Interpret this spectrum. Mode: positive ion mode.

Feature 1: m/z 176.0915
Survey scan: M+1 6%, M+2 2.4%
60.0452	49	C2H6NO+
70.0658	175	C4H8N+
71.0499	53	C4H7O+
84.0449	52	C4H6NO+ (C3H8O3 lost)
85.0290	34
86.0064	76
87.0445	90	C4H7O2+ (C3H7NO2 lost)
88.0762	58	C4H10NO+ (C3H4O3 lost)
100.0760	797	C5H10NO+ (C2H4O3 lost)
101.0793	100
102.0827	811
112.0759	960	C6H10NO+ (CH2O2 + H2O lost)
113.0792	90
114.0010	180
114.0374	67
114.0550	32
114.0826	203
116.0707	120	C5H10NO2+ (C2H4O2 lost)
128.0707	36
128.0899	36
129.0117	63
129.0481	56
130.0862	999	C6H12NO2+ (CH2O2 lost)
131.0269	33
131.0814	42
131.0895	80
131.1091	33
132.0113	130
134.0810	67	C5H12NO3+ (C2H2O lost)
140.0704	62	C7H10NO2+ (2 H2O lost)
158.0810	480	C7H12NO3+ (H2O lost)
159.0843	40
160.0061	337
160.0426	88
174.0952	416
176.0915	939	C7H14NO4+ (precursor)
Ion C7H14NO4+, likely [M+H]+ of C7H13NO4; structure open. (p = 0.98). RT = 432 s Energy setting: 30.

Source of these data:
Organism or sample type: Mus musculus gut microbiota
Mass spectrometer: Thermo Q Exactive Orbitrap
Sample metadata: treatment: 13C-cellulose; dose: 4 g/L; method: HILIC positive mode; material: culture medium of fecal microbiota; time: 24 h; matrix: Media
Study: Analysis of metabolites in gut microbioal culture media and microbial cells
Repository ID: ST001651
